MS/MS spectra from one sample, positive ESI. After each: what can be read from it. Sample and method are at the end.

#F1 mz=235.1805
(86.096;100) <C5H12N+>; (193.929;3); (235.180;59) <precursor>
Annotation: Likely formula C14H22N2O ([M+H]+, ion C14H23N2O+). RT = 1734 s CE 35.

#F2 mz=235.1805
(86.096;100) <C5H12N+>; (193.930;3); (235.180;53) <precursor>
Annotation: Likely formula C14H22N2O ([M+H]+, ion C14H23N2O+). RT = 1737 s CE 35.

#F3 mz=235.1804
(86.096;100) <C5H12N+>; (193.929;3); (235.180;49) <precursor>
Annotation: Likely formula C14H22N2O ([M+H]+, ion C14H23N2O+). RT = 1750 s CE 35.

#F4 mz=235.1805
(86.096;100) <C5H12N+>; (193.929;4); (235.180;37) <precursor>
Annotation: Likely formula C14H22N2O ([M+H]+, ion C14H23N2O+). RT = 1753 s CE 35.

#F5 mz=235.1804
(86.096;100) <C5H12N+>; (193.929;4); (235.180;47) <precursor>
Annotation: Likely formula C14H22N2O ([M+H]+, ion C14H23N2O+). RT = 1760 s CE 35.

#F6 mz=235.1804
(86.096;100) <C5H12N+>; (193.929;4); (235.180;47) <precursor>
Annotation: Likely formula C14H22N2O ([M+H]+, ion C14H23N2O+). RT = 1763 s CE 35.

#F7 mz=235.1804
(86.096;100) <C5H12N+>; (193.929;4); (235.180;36) <precursor>
Annotation: Likely formula C14H22N2O ([M+H]+, ion C14H23N2O+). RT = 1766 s CE 35.

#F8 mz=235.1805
(86.096;100) <C5H12N+>; (193.930;4); (235.180;41) <precursor>
Annotation: Likely formula C14H22N2O ([M+H]+, ion C14H23N2O+). RT = 1770 s CE 35.

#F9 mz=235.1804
(86.096;100) <C5H12N+>; (193.930;4); (235.180;61) <precursor>
Annotation: Likely formula C14H22N2O ([M+H]+, ion C14H23N2O+). RT = 1773 s CE 35.

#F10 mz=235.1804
(86.096;100) <C5H12N+>; (193.930;4); (235.180;53) <precursor>
Annotation: Likely formula C14H22N2O ([M+H]+, ion C14H23N2O+). RT = 1776 s CE 35.

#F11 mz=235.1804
(86.096;100) <C5H12N+>; (193.929;4); (235.180;30) <precursor>
Annotation: Likely formula C14H22N2O ([M+H]+, ion C14H23N2O+). RT = 1779 s CE 35.

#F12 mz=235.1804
(86.096;100) <C5H12N+>; (235.180;43) <precursor>
Annotation: Likely formula C14H22N2O ([M+H]+, ion C14H23N2O+). RT = 1875 s CE 35.

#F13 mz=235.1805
(86.096;100) <C5H12N+>; (235.180;58) <precursor>
Annotation: Likely formula C14H22N2O ([M+H]+, ion C14H23N2O+). RT = 1878 s CE 35.

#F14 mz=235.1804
(86.096;100) <C5H12N+>; (235.180;55) <precursor>
Annotation: Likely formula C14H22N2O ([M+H]+, ion C14H23N2O+). RT = 1881 s CE 35.

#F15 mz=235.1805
(86.096;100) <C5H12N+>; (235.180;41) <precursor>
Annotation: Likely formula C14H22N2O ([M+H]+, ion C14H23N2O+). RT = 1886 s CE 35.

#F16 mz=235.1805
(86.096;100) <C5H12N+>; (235.180;52) <precursor>
Annotation: Likely formula C14H22N2O ([M+H]+, ion C14H23N2O+). RT = 1889 s CE 35.

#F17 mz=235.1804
(86.096;100) <C5H12N+>; (235.180;51) <precursor>
Annotation: Likely formula C14H22N2O ([M+H]+, ion C14H23N2O+). RT = 1892 s CE 35.

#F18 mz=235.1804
(86.096;100) <C5H12N+>; (235.180;60) <precursor>
Annotation: Likely formula C14H22N2O ([M+H]+, ion C14H23N2O+). RT = 1895 s CE 35.

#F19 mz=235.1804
(86.096;100) <C5H12N+>; (235.180;57) <precursor>
Annotation: Likely formula C14H22N2O ([M+H]+, ion C14H23N2O+). RT = 1897 s CE 35.

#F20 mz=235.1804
(86.096;100) <C5H12N+>; (235.180;49) <precursor>
Annotation: Likely formula C14H22N2O ([M+H]+, ion C14H23N2O+). RT = 1904 s CE 35.

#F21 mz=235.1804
(86.096;100) <C5H12N+>; (235.180;34) <precursor>
Annotation: Likely formula C14H22N2O ([M+H]+, ion C14H23N2O+). RT = 1910 s CE 35.

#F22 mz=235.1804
(86.096;100) <C5H12N+>; (235.180;54) <precursor>
Annotation: Likely formula C14H22N2O ([M+H]+, ion C14H23N2O+). RT = 1914 s CE 35.

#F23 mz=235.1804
(86.096;100) <C5H12N+>; (235.180;39) <precursor>
Annotation: Likely formula C14H22N2O ([M+H]+, ion C14H23N2O+). RT = 1917 s CE 35.

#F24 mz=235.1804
(86.096;100) <C5H12N+>; (193.930;2); (235.180;60) <precursor>
Annotation: Likely formula C14H22N2O ([M+H]+, ion C14H23N2O+). RT = 1920 s CE 35.

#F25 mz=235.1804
(86.096;100) <C5H12N+>; (193.930;2); (235.180;42) <precursor>
Annotation: Likely formula C14H22N2O ([M+H]+, ion C14H23N2O+). RT = 1923 s CE 35.

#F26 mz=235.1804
(86.096;100) <C5H12N+>; (193.930;2); (235.180;40) <precursor>
Annotation: Likely formula C14H22N2O ([M+H]+, ion C14H23N2O+). RT = 1927 s CE 35.

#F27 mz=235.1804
(86.096;100) <C5H12N+>; (193.930;2); (235.180;34) <precursor>
Annotation: Likely formula C14H22N2O ([M+H]+, ion C14H23N2O+). RT = 1930 s CE 35.

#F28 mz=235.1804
(86.096;100) <C5H12N+>; (193.930;2); (235.180;59) <precursor>
Annotation: Likely formula C14H22N2O ([M+H]+, ion C14H23N2O+). RT = 1933 s CE 35.

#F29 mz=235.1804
(86.096;100) <C5H12N+>; (193.930;2); (235.180;58) <precursor>
Annotation: Likely formula C14H22N2O ([M+H]+, ion C14H23N2O+). RT = 1936 s CE 35.

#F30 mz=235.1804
(86.096;100) <C5H12N+>; (193.930;2); (235.180;48) <precursor>
Annotation: Likely formula C14H22N2O ([M+H]+, ion C14H23N2O+). RT = 1939 s CE 35.

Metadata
Source given for the study: Synechocystis sp. PCC 6803
Instrument: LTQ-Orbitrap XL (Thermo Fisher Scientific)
Sample: strain: PCC 6803; organism: Synechocystis sp. PCC 6803
Project: Synechocystis sp. metabolite analysis
